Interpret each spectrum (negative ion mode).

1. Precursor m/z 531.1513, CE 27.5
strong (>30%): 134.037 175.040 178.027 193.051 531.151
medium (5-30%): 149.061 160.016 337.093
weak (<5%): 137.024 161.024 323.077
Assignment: The ion is C26H27O12-. Class: Cinnamic acids and derivatives.
Assigned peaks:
m/z 531.151 C26H27O12- (precursor)
m/z 337.093 C16H17O8-
m/z 193.051 C10H9O4-
m/z 178.027 C9H6O4-•
m/z 175.040 C10H7O3-
m/z 161.024 C9H5O3-
m/z 149.061 C9H9O2-
m/z 134.037 C8H6O2-•

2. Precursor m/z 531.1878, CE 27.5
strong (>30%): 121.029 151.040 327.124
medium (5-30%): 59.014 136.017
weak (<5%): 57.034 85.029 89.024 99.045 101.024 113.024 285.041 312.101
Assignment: Ion C27H31O11-, likely [M-H]- of C27H32O11; structure open. Class: Lignan glycosides.
Assigned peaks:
m/z 327.124 C19H19O5-
m/z 151.040 C8H7O3-
m/z 136.017 C7H4O3-•
m/z 121.029 C7H5O2-
m/z 113.024 C5H5O3-
m/z 59.014 C2H3O2-

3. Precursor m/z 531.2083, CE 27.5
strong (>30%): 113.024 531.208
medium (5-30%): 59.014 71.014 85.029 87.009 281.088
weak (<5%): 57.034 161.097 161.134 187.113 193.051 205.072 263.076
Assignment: The ion is C24H35O13-.
Assigned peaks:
m/z 531.208 C24H35O13- (precursor)
m/z 281.088 C10H17O9-
m/z 205.072 C8H13O6-
m/z 193.051 C10H9O4-
m/z 187.113 C13H15O-
m/z 161.134 C12H17-
m/z 161.097 C11H13O-
m/z 113.024 C5H5O3-
m/z 87.009 C3H3O3-
m/z 85.029 C4H5O2-
m/z 71.014 C3H3O2-
m/z 59.014 C2H3O2-
m/z 57.034 C3H5O-

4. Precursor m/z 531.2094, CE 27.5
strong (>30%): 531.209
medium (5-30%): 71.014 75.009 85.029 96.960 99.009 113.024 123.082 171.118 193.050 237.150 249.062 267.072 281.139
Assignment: The ion is C24H35O13-.
Assigned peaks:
m/z 531.209 C24H35O13- (precursor)
m/z 281.139 C15H21O5-
m/z 267.072 C9H15O9-
m/z 249.062 C9H13O8-
m/z 237.150 C14H21O3-
m/z 193.050 C10H9O4-
m/z 171.118 C13H15-
m/z 123.082 C8H11O-
m/z 113.024 C5H5O3-
m/z 99.009 C4H3O3-
m/z 85.029 C4H5O2-
m/z 75.009 C2H3O3-
m/z 71.014 C3H3O2-

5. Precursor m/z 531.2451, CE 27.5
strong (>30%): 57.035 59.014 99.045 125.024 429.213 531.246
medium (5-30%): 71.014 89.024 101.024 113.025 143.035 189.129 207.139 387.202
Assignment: The ion is C25H39O12-. Class: Saccharolipids.
Assigned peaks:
m/z 531.246 C25H39O12- (precursor)
m/z 429.213 C21H33O9-
m/z 387.202 C19H31O8-
m/z 207.139 C13H19O2-
m/z 189.129 C13H17O-
m/z 143.035 C6H7O4-
m/z 125.024 C6H5O3-
m/z 113.025 C5H5O3-
m/z 101.024 C4H5O3-
m/z 99.045 C5H7O2-
m/z 89.024 C3H5O3-
m/z 71.014 C3H3O2-
m/z 59.014 C2H3O2-
m/z 57.035 C3H5O-

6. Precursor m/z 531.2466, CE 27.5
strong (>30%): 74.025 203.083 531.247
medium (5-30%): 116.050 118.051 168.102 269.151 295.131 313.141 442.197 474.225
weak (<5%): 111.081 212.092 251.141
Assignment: Ion C26H35N4O8-, likely [M-H]- of C26H36N4O8; structure open. Class: Carboxylic acids and derivatives.
Assigned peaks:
m/z 531.247 C26H35N4O8- (precursor)
m/z 474.225 C24H32N3O7- (loss of C2H3NO)
m/z 313.141 C14H21N2O6-
m/z 295.131 C14H19N2O5-
m/z 269.151 C13H21N2O4-
m/z 251.141 C13H19N2O3-
m/z 212.092 C8H12N4O3-•
m/z 203.083 C11H11N2O2-
m/z 168.102 C9H14NO2-
m/z 118.051 C4H8NO3-
m/z 116.050 C8H6N-
m/z 111.081 C7H11O-
m/z 74.025 C2H4NO2-

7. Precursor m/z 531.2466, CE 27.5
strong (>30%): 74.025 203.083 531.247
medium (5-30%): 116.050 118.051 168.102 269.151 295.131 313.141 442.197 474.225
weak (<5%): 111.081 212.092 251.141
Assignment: Ion C26H35N4O8-, likely [M-H]- of C26H36N4O8; structure open. Class: Carboxylic acids and derivatives.
Assigned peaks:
m/z 531.247 C26H35N4O8- (precursor)
m/z 474.225 C24H32N3O7- (loss of C2H3NO)
m/z 313.141 C14H21N2O6-
m/z 295.131 C14H19N2O5-
m/z 269.151 C13H21N2O4-
m/z 251.141 C13H19N2O3-
m/z 212.092 C8H12N4O3-•
m/z 203.083 C11H11N2O2-
m/z 168.102 C9H14NO2-
m/z 118.051 C4H8NO3-
m/z 116.050 C8H6N-
m/z 111.081 C7H11O-
m/z 74.025 C2H4NO2-

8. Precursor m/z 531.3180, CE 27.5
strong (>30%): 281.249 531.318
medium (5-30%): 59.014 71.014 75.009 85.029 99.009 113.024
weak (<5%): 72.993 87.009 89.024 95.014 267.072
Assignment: The ion is C27H47O10-.
Assigned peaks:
m/z 531.318 C27H47O10- (precursor)
m/z 281.249 C18H33O2-
m/z 113.024 C5H5O3-
m/z 99.009 C4H3O3-
m/z 95.014 C5H3O2-
m/z 89.024 C3H5O3-
m/z 87.009 C3H3O3-
m/z 85.029 C4H5O2-
m/z 75.009 C2H3O3-
m/z 71.014 C3H3O2-
m/z 59.014 C2H3O2-

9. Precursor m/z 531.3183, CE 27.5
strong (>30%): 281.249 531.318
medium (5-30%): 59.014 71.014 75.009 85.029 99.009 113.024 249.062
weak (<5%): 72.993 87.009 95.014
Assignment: Ion C27H47O10-, likely [M-H]- of C27H48O10; structure open.
Assigned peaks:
m/z 531.318 C27H47O10- (precursor)
m/z 281.249 C18H33O2-
m/z 249.062 C9H13O8-
m/z 113.024 C5H5O3-
m/z 99.009 C4H3O3-
m/z 85.029 C4H5O2-
m/z 75.009 C2H3O3-
m/z 71.014 C3H3O2-
m/z 59.014 C2H3O2-
Ranked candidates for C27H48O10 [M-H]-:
CCCCCCCCC=CCCCCCCCC(=O)OCC(O)COC1OC(C(=O)O)C(O)C(O)C1O (in silico): 0.08
CCCCCCCCC=CCCCCCCCC(=O)OCC(CO)OC1OC(C(=O)O)C(O)C(O)C1O (in silico): 0.05
CCCCCCCCC=CCCCCCCCC(=O)OC(CO)COC1OC(C(=O)O)C(O)C(O)C1O (in silico): 0.04
something else: 0.83

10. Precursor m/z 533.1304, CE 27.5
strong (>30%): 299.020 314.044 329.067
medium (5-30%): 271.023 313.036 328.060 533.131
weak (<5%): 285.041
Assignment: Ion C25H25O13-, likely [M-H]- of C25H26O13; structure open.
Assigned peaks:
m/z 533.131 C25H25O13- (precursor)
m/z 329.067 C17H13O7-
m/z 314.044 C16H10O7-•
m/z 313.036 C16H9O7-

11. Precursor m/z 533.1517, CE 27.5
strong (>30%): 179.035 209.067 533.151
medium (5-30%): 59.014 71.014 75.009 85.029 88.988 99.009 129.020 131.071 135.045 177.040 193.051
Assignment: The ion is C22H29O15-.
Assigned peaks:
m/z 533.151 C22H29O15- (precursor)
m/z 209.067 C7H13O7-
m/z 193.051 C10H9O4-
m/z 179.035 C9H7O4-
m/z 177.040 C6H9O6-
m/z 135.045 C8H7O2-
m/z 131.071 C6H11O3-
m/z 129.020 C5H5O4-
m/z 99.009 C4H3O3-
m/z 88.988 C2HO4-
m/z 85.029 C4H5O2-
m/z 75.009 C2H3O3-
m/z 71.014 C3H3O2-
m/z 59.014 C2H3O2-

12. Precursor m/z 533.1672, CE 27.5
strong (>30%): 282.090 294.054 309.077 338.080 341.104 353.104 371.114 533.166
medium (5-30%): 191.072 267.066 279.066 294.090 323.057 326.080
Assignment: Ion C26H29O12-, likely [M-H]- of C26H30O12; structure open. Class: 2-arylbenzofuran flavonoids.
Assigned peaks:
m/z 533.166 C26H29O12- (precursor)
m/z 371.114 C20H19O7-
m/z 353.104 C20H17O6-
m/z 341.104 C19H17O6-
m/z 338.080 C19H14O6-•
m/z 326.080 C18H14O6-•
m/z 323.057 C18H11O6-
m/z 309.077 C18H13O5-
m/z 294.090 C18H14O4-•
m/z 294.054 C17H10O5-•
m/z 282.090 C17H14O4-•
m/z 279.066 C17H11O4-
m/z 267.066 C16H11O4-
m/z 191.072 C11H11O3-
Ranked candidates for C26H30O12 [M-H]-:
COc1cc(C2Oc3c(OC)cc(C=CC(=O)OC4OC(CO)C(O)C(O)C4O)cc3C2CO)ccc1O (in silico): 0.12
Aegineoside, COc1cc(C2Oc3c(OC)cc(C=CC(=O)O)cc3C2CO)ccc1OC1OC(CO)C(O)C(O)C1O: 0.05
something else: 0.83

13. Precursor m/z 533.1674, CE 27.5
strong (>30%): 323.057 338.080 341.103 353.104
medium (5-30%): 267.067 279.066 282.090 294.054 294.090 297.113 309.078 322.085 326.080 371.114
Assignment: Ion C26H29O12-, likely [M-H]- of C26H30O12; structure open. Class: 2-arylbenzofuran flavonoids.
Assigned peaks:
m/z 371.114 C20H19O7-
m/z 353.104 C20H17O6-
m/z 341.103 C19H17O6-
m/z 338.080 C19H14O6-•
m/z 326.080 C18H14O6-•
m/z 323.057 C18H11O6-
m/z 322.085 C19H14O5-•
m/z 309.078 C18H13O5-
m/z 297.113 C18H17O4-
m/z 294.090 C18H14O4-•
m/z 294.054 C17H10O5-•
m/z 282.090 C17H14O4-•
m/z 279.066 C17H11O4-
m/z 267.067 C16H11O4-
Ranked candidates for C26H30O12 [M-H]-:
COc1cc(C2Oc3c(OC)cc(C=CC(=O)OC4OC(CO)C(O)C(O)C4O)cc3C2CO)ccc1O (in silico): 0.13
something else: 0.87

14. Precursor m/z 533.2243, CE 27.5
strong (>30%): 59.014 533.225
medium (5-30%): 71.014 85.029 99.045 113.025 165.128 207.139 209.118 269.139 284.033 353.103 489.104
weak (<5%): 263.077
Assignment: Best ion formula, uncertain: C24H37O13-.
Assigned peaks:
m/z 533.225 C24H37O13- (precursor)
m/z 284.033 C15H8O6-•
m/z 269.139 C14H21O5-
m/z 263.077 C10H15O8-
m/z 209.118 C12H17O3-
m/z 207.139 C13H19O2-
m/z 165.128 C11H17O-
m/z 113.025 C5H5O3-
m/z 99.045 C5H7O2-
m/z 85.029 C4H5O2-
m/z 71.014 C3H3O2-
m/z 59.014 C2H3O2-

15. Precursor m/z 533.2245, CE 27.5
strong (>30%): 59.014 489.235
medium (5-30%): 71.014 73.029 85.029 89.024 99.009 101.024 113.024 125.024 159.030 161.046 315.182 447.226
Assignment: The ion is C24H37O13-.
Assigned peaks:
m/z 489.235 C23H37O11- (loss of CO2)
m/z 447.226 C21H35O10- (loss of C3H2O3)
m/z 315.182 C16H27O6-
m/z 161.046 C6H9O5-
m/z 159.030 C6H7O5-
m/z 125.024 C6H5O3-
m/z 113.024 C5H5O3-
m/z 101.024 C4H5O3-
m/z 99.009 C4H3O3-
m/z 89.024 C3H5O3-
m/z 85.029 C4H5O2-
m/z 73.029 C3H5O2-
m/z 71.014 C3H3O2-
m/z 59.014 C2H3O2-

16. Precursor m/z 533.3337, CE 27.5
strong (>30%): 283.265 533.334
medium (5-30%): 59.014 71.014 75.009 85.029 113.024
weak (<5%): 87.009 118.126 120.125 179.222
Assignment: Ion C27H49O10-, likely [M-H]- of C27H50O10; structure open. Class: Fatty Acyls.
Assigned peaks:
m/z 533.334 C27H49O10- (precursor)
m/z 283.265 C18H35O2-
m/z 113.024 C5H5O3-
m/z 87.009 C3H3O3-
m/z 85.029 C4H5O2-
m/z 75.009 C2H3O3-
m/z 71.014 C3H3O2-
m/z 59.014 C2H3O2-
Ranked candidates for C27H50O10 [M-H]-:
CCCCCCCCCCCCCCCCCC(=O)OCC(CO)OC1OC(C(=O)O)C(O)C(O)C1O: 0.08
CCCCCCCCCCCCCCCCCC(=O)OCC(O)COC1OC(C(=O)O)C(O)C(O)C1O (in silico): 0.05
something else: 0.87

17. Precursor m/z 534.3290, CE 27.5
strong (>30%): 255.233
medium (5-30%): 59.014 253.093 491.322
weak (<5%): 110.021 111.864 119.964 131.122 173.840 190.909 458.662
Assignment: The ion is C26H48NO10-.
Assigned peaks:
m/z 491.322 C25H47O9- (loss of HNCO)
m/z 255.233 C16H31O2-
m/z 253.093 C9H17O8-
m/z 59.014 C2H3O2-

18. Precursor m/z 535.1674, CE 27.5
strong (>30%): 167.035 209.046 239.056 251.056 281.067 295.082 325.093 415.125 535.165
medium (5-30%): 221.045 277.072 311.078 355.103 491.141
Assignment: The ion is C22H31O15-. Class: Organooxygen compounds.
Assigned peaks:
m/z 535.165 C22H31O15- (precursor)
m/z 491.141 C20H27O14- (loss of C2H4O)
m/z 415.125 C18H23O11-
m/z 355.103 C16H19O9-
m/z 325.093 C15H17O8-
m/z 311.078 C14H15O8-
m/z 295.082 C14H15O7-
m/z 281.067 C13H13O7-
m/z 277.072 C14H13O6-
m/z 251.056 C12H11O6-
m/z 239.056 C11H11O6-
m/z 209.046 C10H9O5-
m/z 167.035 C8H7O4-

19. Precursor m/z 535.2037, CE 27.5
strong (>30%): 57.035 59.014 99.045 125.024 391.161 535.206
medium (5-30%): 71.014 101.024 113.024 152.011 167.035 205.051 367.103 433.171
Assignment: Best ion formula, uncertain: C23H35O14-.
Assigned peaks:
m/z 535.206 C23H35O14- (precursor)
m/z 433.171 C19H29O11-
m/z 391.161 C17H27O10-
m/z 205.051 C11H9O4-
m/z 167.035 C8H7O4-
m/z 125.024 C6H5O3-
m/z 113.024 C5H5O3-
m/z 101.024 C4H5O3-
m/z 99.045 C5H7O2-
m/z 71.014 C3H3O2-
m/z 59.014 C2H3O2-
m/z 57.035 C3H5O-

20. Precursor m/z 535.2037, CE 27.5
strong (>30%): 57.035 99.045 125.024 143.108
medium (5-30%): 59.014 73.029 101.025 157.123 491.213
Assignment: Best ion formula, uncertain: C23H35O14-.
Assigned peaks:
m/z 491.213 C22H35O12- (loss of CO2)
m/z 157.123 C9H17O2-
m/z 143.108 C8H15O2-
m/z 125.024 C6H5O3-
m/z 101.025 C4H5O3-
m/z 99.045 C5H7O2-
m/z 73.029 C3H5O2-
m/z 59.014 C2H3O2-
m/z 57.035 C3H5O-

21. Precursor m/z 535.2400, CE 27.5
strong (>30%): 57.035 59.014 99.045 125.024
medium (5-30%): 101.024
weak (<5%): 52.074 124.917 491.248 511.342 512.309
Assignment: The ion is C24H39O13-.
Assigned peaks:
m/z 125.024 C6H5O3-
m/z 101.024 C4H5O3-
m/z 99.045 C5H7O2-
m/z 59.014 C2H3O2-
m/z 57.035 C3H5O-

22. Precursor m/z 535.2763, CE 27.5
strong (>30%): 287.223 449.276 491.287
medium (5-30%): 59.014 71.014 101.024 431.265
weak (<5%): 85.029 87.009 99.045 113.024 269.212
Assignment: Ion C25H43O12-, likely [M-H]- of C25H44O12; structure open. Class: Fatty Acyls.
Assigned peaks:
m/z 491.287 C24H43O10- (loss of CO2)
m/z 449.276 C22H41O9- (loss of C3H2O3)
m/z 431.265 C22H39O8-
m/z 287.223 C16H31O4-
m/z 269.212 C16H29O3-
m/z 101.024 C4H5O3-
m/z 87.009 C3H3O3-
m/z 85.029 C4H5O2-
m/z 71.014 C3H3O2-
m/z 59.014 C2H3O2-

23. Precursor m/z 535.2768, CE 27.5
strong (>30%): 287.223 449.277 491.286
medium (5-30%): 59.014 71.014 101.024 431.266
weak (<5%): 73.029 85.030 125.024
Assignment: Ion C25H43O12-, likely [M-H]- of C25H44O12; structure open. Class: Fatty Acyls.
Assigned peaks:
m/z 491.286 C24H43O10- (loss of CO2)
m/z 449.277 C22H41O9- (loss of C3H2O3)
m/z 431.266 C22H39O8-
m/z 287.223 C16H31O4-
m/z 101.024 C4H5O3-
m/z 71.014 C3H3O2-
m/z 59.014 C2H3O2-

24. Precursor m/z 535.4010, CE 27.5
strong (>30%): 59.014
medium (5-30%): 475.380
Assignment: The ion is C32H55O6-.
Assigned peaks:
m/z 475.380 C30H51O4- (loss of C2H4O2)
m/z 59.014 C2H3O2-

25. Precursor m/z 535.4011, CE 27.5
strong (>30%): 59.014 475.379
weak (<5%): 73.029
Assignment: The ion is C32H55O6-.
Assigned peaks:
m/z 475.379 C30H51O4- (loss of C2H4O2)
m/z 73.029 C3H5O2-
m/z 59.014 C2H3O2-

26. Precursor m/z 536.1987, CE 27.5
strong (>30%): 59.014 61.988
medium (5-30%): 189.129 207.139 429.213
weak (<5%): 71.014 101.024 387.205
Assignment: Level 4: C22H34NO14-.
Assigned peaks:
m/z 429.213 C21H33O9-
m/z 207.139 C13H19O2-
m/z 189.129 C13H17O-
m/z 59.014 C2H3O2-

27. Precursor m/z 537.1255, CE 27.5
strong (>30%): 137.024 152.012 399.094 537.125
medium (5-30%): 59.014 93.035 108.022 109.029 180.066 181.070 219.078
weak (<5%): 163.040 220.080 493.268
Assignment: The ion is C24H25O14-.
Assigned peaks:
m/z 537.125 C24H25O14- (precursor)
m/z 399.094 C17H19O11-
m/z 152.012 C7H4O4-•
m/z 137.024 C7H5O3-
m/z 109.029 C6H5O2-
m/z 108.022 C6H4O2-•
m/z 93.035 C6H5O-
m/z 59.014 C2H3O2-

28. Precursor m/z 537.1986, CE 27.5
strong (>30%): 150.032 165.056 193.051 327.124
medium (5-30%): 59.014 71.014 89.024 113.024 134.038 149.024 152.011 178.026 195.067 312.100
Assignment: Ion C26H33O12-, likely [M-H]- of C26H34O12; structure open.
Assigned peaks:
m/z 327.124 C19H19O5-
m/z 312.100 C18H16O5-•
m/z 195.067 C10H11O4-
m/z 193.051 C10H9O4-
m/z 165.056 C9H9O3-
m/z 152.011 C7H4O4-•
m/z 150.032 C8H6O3-•
m/z 149.024 C8H5O3-
m/z 134.038 C8H6O2-•
m/z 113.024 C5H5O3-
m/z 89.024 C3H5O3-
m/z 71.014 C3H3O2-
m/z 59.014 C2H3O2-

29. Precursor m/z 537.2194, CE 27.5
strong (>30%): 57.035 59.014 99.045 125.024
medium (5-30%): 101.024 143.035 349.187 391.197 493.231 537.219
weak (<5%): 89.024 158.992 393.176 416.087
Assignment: The ion is C23H37O14-.
Assigned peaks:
m/z 537.219 C23H37O14- (precursor)
m/z 493.231 C22H37O12- (loss of CO2)
m/z 391.197 C18H31O9-
m/z 349.187 C16H29O8-
m/z 143.035 C6H7O4-
m/z 125.024 C6H5O3-
m/z 101.024 C4H5O3-
m/z 99.045 C5H7O2-
m/z 59.014 C2H3O2-
m/z 57.035 C3H5O-

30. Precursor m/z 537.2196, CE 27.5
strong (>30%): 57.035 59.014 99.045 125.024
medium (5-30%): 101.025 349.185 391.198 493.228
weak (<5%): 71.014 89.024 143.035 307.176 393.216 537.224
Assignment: Ion C23H37O14-, likely [M-H]- of C23H38O14; structure open.
Assigned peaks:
m/z 537.224 C23H37O14- (precursor)
m/z 493.228 C22H37O12- (loss of CO2)
m/z 391.198 C18H31O9-
m/z 125.024 C6H5O3-
m/z 101.025 C4H5O3-
m/z 99.045 C5H7O2-
m/z 71.014 C3H3O2-
m/z 59.014 C2H3O2-
m/z 57.035 C3H5O-

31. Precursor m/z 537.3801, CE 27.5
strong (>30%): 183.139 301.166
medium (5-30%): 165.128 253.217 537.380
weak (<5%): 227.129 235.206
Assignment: The ion is C31H53O7-. Class: Glycerolipids.
Assigned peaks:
m/z 537.380 C31H53O7- (precursor)
m/z 301.166 C15H25O6-
m/z 253.217 C16H29O2-
m/z 235.206 C16H27O-
m/z 183.139 C11H19O2-
m/z 165.128 C11H17O-

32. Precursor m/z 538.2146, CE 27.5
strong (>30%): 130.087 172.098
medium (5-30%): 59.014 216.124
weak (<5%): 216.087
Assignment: The ion is best explained as C22H36NO14-.
Assigned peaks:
m/z 216.124 C10H18NO4-
m/z 216.087 C9H14NO5-
m/z 172.098 C8H14NO3-
m/z 130.087 C6H12NO2-
m/z 59.014 C2H3O2-

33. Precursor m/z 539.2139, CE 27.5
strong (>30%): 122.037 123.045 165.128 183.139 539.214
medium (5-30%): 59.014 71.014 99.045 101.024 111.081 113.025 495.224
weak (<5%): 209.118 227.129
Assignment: Ion C26H35O12-, likely [M-H]- of C26H36O12; structure open. Class: Saccharolipids.
Assigned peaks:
m/z 539.214 C26H35O12- (precursor)
m/z 495.224 C25H35O10- (loss of CO2)
m/z 227.129 C12H19O4-
m/z 209.118 C12H17O3-
m/z 183.139 C11H19O2-
m/z 165.128 C11H17O-
m/z 123.045 C7H7O2-
m/z 122.037 C7H6O2-•
m/z 113.025 C5H5O3-
m/z 111.081 C7H11O-
m/z 101.024 C4H5O3-
m/z 99.045 C5H7O2-
m/z 71.014 C3H3O2-
m/z 59.014 C2H3O2-

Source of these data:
Source given for the study: Astragalus membranaceus
Instrument: Q Exactive
Project: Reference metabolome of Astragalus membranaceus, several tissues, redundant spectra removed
